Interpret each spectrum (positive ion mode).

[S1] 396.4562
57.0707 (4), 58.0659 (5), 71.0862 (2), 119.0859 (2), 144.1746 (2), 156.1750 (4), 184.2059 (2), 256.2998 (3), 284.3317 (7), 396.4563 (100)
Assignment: Likely formula C27H58N ([M]+, ion C27H58N+). Likely class: Organonitrogen compounds. tR 8.1 min. CE 40.
Chance of each structure for C27H58N [M]+: decyl-methyl-dioctylazanium, CCCCCCCCCC[N+](C)(CCCCCCCC)CCCCCCCC, p=0.44; something else, p=0.56
Peaks: 57.0707: C4H9+; 58.0659: C3H8N+; 71.0862: C5H11+; 144.1746: C9H22N+; 156.1750: C10H22N+; 184.2059: C12H26N+; 256.2998: C17H38N+; 284.3317: C19H42N+; 396.4563: precursor

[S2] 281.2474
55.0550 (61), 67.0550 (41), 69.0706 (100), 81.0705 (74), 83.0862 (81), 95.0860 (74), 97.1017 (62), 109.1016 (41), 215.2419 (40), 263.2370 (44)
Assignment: Composition C18H33O2+; not identified further. Likely class: Fatty Acyls. tR 8.3 min. CE 40.
Peaks: 55.0550: C4H7+; 67.0550: C5H7+; 69.0706: C5H9+; 81.0705: C6H9+; 83.0862: C6H11+; 95.0860: C7H11+; 97.1017: C7H13+; 109.1016: C8H13+; 263.2370: C18H31O+

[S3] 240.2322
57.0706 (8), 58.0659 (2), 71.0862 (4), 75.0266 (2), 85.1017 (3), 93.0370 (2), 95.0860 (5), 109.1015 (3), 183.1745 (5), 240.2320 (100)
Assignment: Composition C15H30NO+; not identified further. May be an in-source fragment. tR 7.4 min. CE 40.
Peaks: 57.0706: C4H9+; 58.0659: C3H8N+; 71.0862: C5H11+; 85.1017: C6H13+; 95.0860: C7H11+; 109.1015: C8H13+; 183.1745: C12H23O+; 240.2320: precursor

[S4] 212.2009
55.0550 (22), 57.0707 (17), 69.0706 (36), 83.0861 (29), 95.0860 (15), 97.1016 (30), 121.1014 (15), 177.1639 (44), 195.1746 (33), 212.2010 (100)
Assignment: Composition C13H26NO+; not identified further. tR 7.7 min. CE 40.
Peaks: 55.0550: C4H7+; 57.0707: C4H9+; 69.0706: C5H9+; 83.0861: C6H11+; 95.0860: C7H11+; 97.1016: C7H13+; 177.1639: C13H21+; 195.1746: C13H23O+; 212.2010: precursor

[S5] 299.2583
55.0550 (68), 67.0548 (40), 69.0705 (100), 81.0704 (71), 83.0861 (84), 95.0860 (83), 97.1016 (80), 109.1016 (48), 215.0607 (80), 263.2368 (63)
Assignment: Composition C18H35O3+; not identified further. tR 8.3 min. CE 40.
Peaks: 55.0550: C4H7+; 67.0548: C5H7+; 69.0705: C5H9+; 81.0704: C6H9+; 83.0861: C6H11+; 95.0860: C7H11+; 97.1016: C7H13+; 109.1016: C8H13+; 263.2368: C18H31O+

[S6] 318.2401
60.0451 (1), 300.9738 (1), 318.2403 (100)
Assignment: Composition C18H33NNaO2+; not identified further. Another ion of the same compound would help confirm this. tR 7.7 min. CE 40.
Peaks: 60.0451: C2H6NO+; 318.2403: precursor

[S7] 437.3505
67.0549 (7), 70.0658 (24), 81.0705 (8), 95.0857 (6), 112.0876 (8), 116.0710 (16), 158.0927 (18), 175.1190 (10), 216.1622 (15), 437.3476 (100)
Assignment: Likely formula C24H44N4O3 ([M+H]+, ion C24H45N4O3+). Likely class: Carboxylic acids and derivatives. tR 7.7 min. CE 40.
Peaks: 67.0549: C5H7+; 70.0658: C4H8N+; 81.0705: C6H9+; 95.0857: C7H11+; 112.0876: C5H10N3+; 116.0710: C5H10NO2+; 158.0927: C6H12N3O2+; 175.1190: C6H15N4O2+; 216.1622: C14H20N2+•; 437.3476: precursor

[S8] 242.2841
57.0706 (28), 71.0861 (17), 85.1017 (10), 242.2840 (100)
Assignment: Composition C16H36N+; not identified further. Likely class: Organonitrogen compounds. tR 8.0 min. CE 40.
Peaks: 57.0706: C4H9+; 71.0861: C5H11+; 85.1017: C6H13+; 242.2840: precursor

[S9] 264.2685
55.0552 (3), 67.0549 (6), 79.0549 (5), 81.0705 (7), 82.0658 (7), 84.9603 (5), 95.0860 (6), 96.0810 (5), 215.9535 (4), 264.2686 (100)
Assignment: Composition C18H34N+; not identified further. tR 7.6 min. CE 40.
Peaks: 55.0552: C4H7+; 67.0549: C5H7+; 79.0549: C6H7+; 81.0705: C6H9+; 82.0658: C5H8N+; 95.0860: C7H11+; 96.0810: C6H10N+; 264.2686: precursor

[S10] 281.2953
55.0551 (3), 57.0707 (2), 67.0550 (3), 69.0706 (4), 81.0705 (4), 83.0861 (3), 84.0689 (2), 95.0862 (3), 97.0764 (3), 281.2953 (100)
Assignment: Composition C18H37N2+; not identified further. Another ion of the same compound would help confirm this. tR 7.7 min. CE 40.
Peaks: 55.0551: C4H7+; 57.0707: C4H9+; 67.0550: C5H7+; 69.0706: C5H9+; 81.0705: C6H9+; 83.0861: C6H11+; 95.0862: C7H11+; 97.0764: C5H9N2+; 281.2953: precursor

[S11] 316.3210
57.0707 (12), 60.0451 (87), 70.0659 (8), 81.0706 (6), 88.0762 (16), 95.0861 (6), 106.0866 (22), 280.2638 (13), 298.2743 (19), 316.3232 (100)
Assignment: Composition C19H42NO2+; not identified further. tR 7.4 min. CE 40.
Peaks: 57.0707: C4H9+; 81.0706: C6H9+; 95.0861: C7H11+; 316.3232: precursor

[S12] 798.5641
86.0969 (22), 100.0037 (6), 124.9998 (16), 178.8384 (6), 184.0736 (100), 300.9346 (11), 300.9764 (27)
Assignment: Lipid PC 36:4;O (C44H80NO9P, [M+H]+); chains and positions are not fixed. tR 7.6 min. CE 40.
Peaks: 86.0969: C5H12N+; 100.0037: C3H2NO3+; 124.9998: C2H6O4P+; 184.0736: C5H15NO4P+

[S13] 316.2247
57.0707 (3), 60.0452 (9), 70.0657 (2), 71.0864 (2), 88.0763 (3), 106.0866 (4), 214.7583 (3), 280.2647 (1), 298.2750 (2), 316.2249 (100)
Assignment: Composition C18H31NNaO2+; not identified further. Another ion of the same compound would help confirm this. tR 7.2 min. CE 40.
Peaks: 57.0707: C4H9+; 60.0452: C2H6NO+; 70.0657: C4H8N+; 71.0864: C5H11+; 88.0763: C4H10NO+; 106.0866: C4H12NO2+; 316.2249: precursor

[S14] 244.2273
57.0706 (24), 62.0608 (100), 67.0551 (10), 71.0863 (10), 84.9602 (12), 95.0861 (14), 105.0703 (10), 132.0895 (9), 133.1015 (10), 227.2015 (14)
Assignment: N-acylethanolamine; NAE 12:0; C14H29NO2; [M+H]+. tR 7.7 min. CE 40.
Peaks: 57.0706: C4H9+; 62.0608: C2H8NO+; 67.0551: C5H7+; 71.0863: C5H11+; 95.0861: C7H11+; 105.0703: C8H9+; 133.1015: C10H13+; 227.2015: C14H27O2+

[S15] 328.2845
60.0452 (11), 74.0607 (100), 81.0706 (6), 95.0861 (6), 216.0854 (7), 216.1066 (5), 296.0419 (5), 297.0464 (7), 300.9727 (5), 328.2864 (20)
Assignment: Composition C19H38NO3+; not identified further. tR 7.6 min. CE 40.
Peaks: 60.0452: C2H6NO+; 74.0607: C3H8NO+; 81.0706: C6H9+; 95.0861: C7H11+; 328.2864: precursor

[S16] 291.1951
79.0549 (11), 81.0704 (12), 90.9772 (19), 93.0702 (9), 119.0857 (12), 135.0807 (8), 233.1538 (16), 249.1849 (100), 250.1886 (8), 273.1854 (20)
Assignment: Composition C18H27O3+; not identified further. tR 7.1 min. CE 40.
Peaks: 79.0549: C6H7+; 81.0704: C6H9+; 93.0702: C7H9+; 119.0857: C9H11+; 135.0807: C9H11O+; 233.1538: C15H21O2+; 249.1849: C16H25O2+; 273.1854: C18H25O2+

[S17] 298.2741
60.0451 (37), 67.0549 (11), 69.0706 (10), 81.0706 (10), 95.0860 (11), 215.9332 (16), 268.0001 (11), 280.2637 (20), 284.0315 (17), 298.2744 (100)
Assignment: Composition C18H36NO2+; not identified further. tR 7.2 min. CE 40.
Peaks: 60.0451: C2H6NO+; 67.0549: C5H7+; 69.0706: C5H9+; 81.0706: C6H9+; 95.0860: C7H11+; 280.2637: C18H34NO+; 298.2744: precursor

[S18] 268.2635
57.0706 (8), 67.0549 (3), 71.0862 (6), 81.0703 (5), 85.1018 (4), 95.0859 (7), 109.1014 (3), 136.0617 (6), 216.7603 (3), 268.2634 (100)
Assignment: Composition C17H34NO+; not identified further. tR 7.4 min. CE 40.
Peaks: 57.0706: C4H9+; 67.0549: C5H7+; 71.0862: C5H11+; 81.0703: C6H9+; 85.1018: C6H13+; 95.0859: C7H11+; 109.1014: C8H13+; 268.2634: precursor

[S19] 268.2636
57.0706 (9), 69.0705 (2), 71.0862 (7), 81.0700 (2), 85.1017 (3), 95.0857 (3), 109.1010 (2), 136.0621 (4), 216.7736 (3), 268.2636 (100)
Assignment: Composition C17H34NO+; not identified further. tR 8.2 min. CE 40.
Peaks: 57.0706: C4H9+; 69.0705: C5H9+; 71.0862: C5H11+; 81.0700: C6H9+; 85.1017: C6H13+; 95.0857: C7H11+; 109.1010: C8H13+; 268.2636: precursor

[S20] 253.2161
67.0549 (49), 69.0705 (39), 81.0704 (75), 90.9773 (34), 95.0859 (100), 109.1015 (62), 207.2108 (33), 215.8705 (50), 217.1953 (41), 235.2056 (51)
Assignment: Composition C16H29O2+; not identified further. tR 8.0 min. CE 40.
Peaks: 67.0549: C5H7+; 69.0705: C5H9+; 81.0704: C6H9+; 95.0859: C7H11+; 109.1015: C8H13+; 207.2108: C15H27+; 217.1953: C16H25+; 235.2056: C16H27O+

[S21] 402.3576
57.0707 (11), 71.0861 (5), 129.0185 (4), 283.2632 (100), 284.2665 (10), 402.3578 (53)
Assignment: Composition C23H48NO4+; not identified further. tR 8.0 min. CE 40.
Chance of each structure for C23H48NO4 [M]+: 2-hexadecanoyloxyethyl-bis(2-hydroxyethyl)-methylazanium, CCCCCCCCCCCCCCCC(=O)OCC[N+](C)(CCO)CCO, p=0.37; something else, p=0.63
Peaks: 57.0707: C4H9+; 71.0861: C5H11+; 283.2632: C18H35O2+; 402.3578: precursor

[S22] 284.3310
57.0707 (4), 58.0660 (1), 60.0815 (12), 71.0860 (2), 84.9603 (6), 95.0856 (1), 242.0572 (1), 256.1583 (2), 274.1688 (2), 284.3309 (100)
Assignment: Composition C19H42N+; not identified further. tR 7.8 min. CE 40.
Peaks: 57.0707: C4H9+; 58.0660: C3H8N+; 60.0815: C3H10N+; 71.0860: C5H11+; 284.3309: precursor

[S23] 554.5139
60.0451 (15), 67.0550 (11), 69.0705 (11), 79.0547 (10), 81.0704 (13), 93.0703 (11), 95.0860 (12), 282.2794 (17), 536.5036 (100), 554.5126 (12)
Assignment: Composition C34H68NO4+; not identified further. tR 7.9 min. CE 40.
Peaks: 60.0451: C2H6NO+; 67.0550: C5H7+; 69.0705: C5H9+; 79.0547: C6H7+; 81.0704: C6H9+; 93.0703: C7H9+; 95.0860: C7H11+; 282.2794: C18H36NO+; 536.5036: C34H66NO3+; 554.5126: precursor

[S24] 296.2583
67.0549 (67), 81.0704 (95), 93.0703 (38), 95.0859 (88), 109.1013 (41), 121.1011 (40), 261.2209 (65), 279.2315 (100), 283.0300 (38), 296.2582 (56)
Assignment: Composition C18H34NO2+; not identified further. tR 7.7 min. CE 40.
Peaks: 67.0549: C5H7+; 81.0704: C6H9+; 93.0703: C7H9+; 95.0859: C7H11+; 109.1013: C8H13+; 121.1011: C9H13+; 261.2209: C18H29O+; 279.2315: C18H31O2+; 296.2582: precursor

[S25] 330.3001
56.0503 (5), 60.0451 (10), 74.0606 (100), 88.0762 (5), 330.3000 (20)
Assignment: Composition C19H40NO3+; not identified further. tR 7.9 min. CE 40.
Peaks: 56.0503: C3H6N+; 60.0451: C2H6NO+; 74.0606: C3H8NO+; 88.0762: C4H10NO+; 330.3000: precursor

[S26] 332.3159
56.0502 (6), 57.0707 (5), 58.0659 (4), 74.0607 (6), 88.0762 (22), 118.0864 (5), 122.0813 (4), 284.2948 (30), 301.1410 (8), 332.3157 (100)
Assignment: Composition C19H42NO3+; not identified further. Likely class: Organonitrogen compounds. tR 7.6 min. CE 40.
Peaks: 56.0502: C3H6N+; 57.0707: C4H9+; 58.0659: C3H8N+; 74.0607: C3H8NO+; 88.0762: C4H10NO+; 118.0864: C5H12NO2+; 122.0813: C4H12NO3+; 284.2948: C18H38NO+; 332.3157: precursor

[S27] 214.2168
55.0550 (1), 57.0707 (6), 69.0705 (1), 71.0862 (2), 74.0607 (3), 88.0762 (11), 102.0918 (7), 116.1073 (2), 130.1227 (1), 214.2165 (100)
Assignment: Composition C13H28NO+; not identified further. Likely class: Fatty Acyls. tR 8.2 min. CE 40.
Peaks: 55.0550: C4H7+; 57.0707: C4H9+; 69.0705: C5H9+; 71.0862: C5H11+; 74.0607: C3H8NO+; 88.0762: C4H10NO+; 102.0918: C5H12NO+; 116.1073: C6H14NO+; 130.1227: C7H16NO+; 214.2165: precursor

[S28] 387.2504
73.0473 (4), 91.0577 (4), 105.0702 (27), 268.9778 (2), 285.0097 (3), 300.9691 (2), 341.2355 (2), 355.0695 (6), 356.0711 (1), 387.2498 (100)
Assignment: Composition C22H36NaO4+; not identified further. Another ion of the same compound would help confirm this. tR 7.8 min. CE 40.
Peaks: 105.0702: C8H9+; 387.2498: precursor

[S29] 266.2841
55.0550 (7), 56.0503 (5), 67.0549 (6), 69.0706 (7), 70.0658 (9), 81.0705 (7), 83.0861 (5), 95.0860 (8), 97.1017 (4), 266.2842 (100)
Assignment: Composition C18H36N+; not identified further. tR 7.9 min. CE 40.
Peaks: 55.0550: C4H7+; 56.0503: C3H6N+; 67.0549: C5H7+; 69.0706: C5H9+; 70.0658: C4H8N+; 81.0705: C6H9+; 83.0861: C6H11+; 95.0860: C7H11+; 97.1017: C7H13+; 266.2842: precursor

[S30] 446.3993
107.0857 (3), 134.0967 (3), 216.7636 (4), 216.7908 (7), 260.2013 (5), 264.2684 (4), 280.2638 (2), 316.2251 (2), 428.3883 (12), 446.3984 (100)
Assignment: Cer 29:3;O2, C29H53NO3, [M+H-H2O]+; ceramide by its class-specific fragments. tR 7.4 min. CE 40.
Peaks: 107.0857: C8H11+; 134.0967: C9H12N+; 260.2013: C17H26NO+; 264.2684: C18H34N+; 280.2638: C18H34NO+; 428.3883: C29H50NO+; 446.3984: precursor

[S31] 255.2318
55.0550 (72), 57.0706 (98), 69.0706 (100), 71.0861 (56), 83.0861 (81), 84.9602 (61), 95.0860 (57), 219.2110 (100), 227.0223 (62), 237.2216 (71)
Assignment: Composition C16H31O2+; not identified further. Likely class: Fatty Acyls. tR 8.2 min. CE 40.
Peaks: 55.0550: C4H7+; 57.0706: C4H9+; 69.0706: C5H9+; 71.0861: C5H11+; 83.0861: C6H11+; 95.0860: C7H11+; 219.2110: C16H27+; 237.2216: C16H29O+

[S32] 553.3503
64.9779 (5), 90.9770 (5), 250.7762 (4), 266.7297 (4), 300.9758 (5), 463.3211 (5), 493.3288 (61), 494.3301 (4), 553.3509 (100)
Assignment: Likely formula C32H50O6 ([M+Na]+, ion C32H50NaO6+). tR 8.0 min. CE 40.
Peaks: 493.3288: C30H46NaO4+; 553.3509: precursor

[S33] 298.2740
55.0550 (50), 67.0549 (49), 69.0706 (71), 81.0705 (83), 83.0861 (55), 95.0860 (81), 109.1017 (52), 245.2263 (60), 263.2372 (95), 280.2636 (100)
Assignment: Composition C18H36NO2+; not identified further. tR 8.2 min. CE 40.
Chance of each structure for C18H35NO2 [M+H]+: 8-(3-octylaziridin-2-yl)octanoic acid, CCCCCCCCC1NC1CCCCCCCC(=O)O, p=0.07; 12-aminooctadec-9-enoic acid, CCCCCCC(N)CC=CCCCCCCCC(=O)O, p=0.06; something else, p=0.87
Peaks: 55.0550: C4H7+; 67.0549: C5H7+; 69.0706: C5H9+; 81.0705: C6H9+; 83.0861: C6H11+; 95.0860: C7H11+; 109.1017: C8H13+; 245.2263: C18H29+; 263.2372: C18H31O+; 280.2636: C18H34NO+

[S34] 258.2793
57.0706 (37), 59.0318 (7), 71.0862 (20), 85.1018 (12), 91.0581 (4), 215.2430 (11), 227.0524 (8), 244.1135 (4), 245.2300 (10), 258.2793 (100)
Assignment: Composition C16H36NO+; not identified further. tR 8.0 min. CE 40.
Peaks: 57.0706: C4H9+; 71.0862: C5H11+; 85.1018: C6H13+; 258.2793: precursor

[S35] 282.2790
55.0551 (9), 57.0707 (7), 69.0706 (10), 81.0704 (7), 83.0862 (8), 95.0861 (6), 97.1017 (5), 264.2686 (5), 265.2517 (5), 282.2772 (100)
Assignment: Level 3: C18H35NO | [M+H]+ | FA 18:1 amide or isomer. Belongs to fatty acid amide. tR 7.7 min. CE 40.
Peaks: 55.0551: C4H7+; 57.0707: C4H9+; 69.0706: C5H9+; 81.0704: C6H9+; 83.0862: C6H11+; 95.0861: C7H11+; 97.1017: C7H13+; 282.2772: precursor

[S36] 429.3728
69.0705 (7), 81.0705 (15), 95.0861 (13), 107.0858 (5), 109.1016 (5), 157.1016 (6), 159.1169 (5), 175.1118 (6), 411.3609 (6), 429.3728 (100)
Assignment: Composition C29H49O2+; not identified further. Likely class: Steroids and steroid derivatives. tR 7.6 min. CE 40.
Peaks: 69.0705: C5H9+; 81.0705: C6H9+; 95.0861: C7H11+; 107.0858: C8H11+; 109.1016: C8H13+; 157.1016: C12H13+; 159.1169: C12H15+; 175.1118: C12H15O+; 429.3728: precursor

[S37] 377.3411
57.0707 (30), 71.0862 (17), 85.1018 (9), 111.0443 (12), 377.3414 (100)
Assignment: Composition C25H45O2+; not identified further. Likely class: Phenols. tR 8.2 min. CE 40.
Peaks: 57.0707: C4H9+; 71.0862: C5H11+; 85.1018: C6H13+; 111.0443: C6H7O2+; 377.3414: precursor

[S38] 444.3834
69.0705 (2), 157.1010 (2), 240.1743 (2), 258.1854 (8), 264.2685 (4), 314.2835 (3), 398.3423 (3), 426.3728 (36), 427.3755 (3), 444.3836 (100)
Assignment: Tentative composition C29H50NO2+. tR 7.3 min. CE 40.
Peaks: 69.0705: C5H9+; 157.1010: C12H13+; 258.1854: C17H24NO+; 264.2685: C18H34N+; 398.3423: C27H44NO+; 426.3728: C29H48NO+; 444.3836: precursor

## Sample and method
Organism: Triticum aestivum
Acquired on: Thermo Q Exactive HF-X Orbitrap
This injection: extract: 80% methanol; material: grain; method: positive polarity, C18; strain: Zhengmai 7698; cultivar: ZM7698; sample source: wheat grains
Project: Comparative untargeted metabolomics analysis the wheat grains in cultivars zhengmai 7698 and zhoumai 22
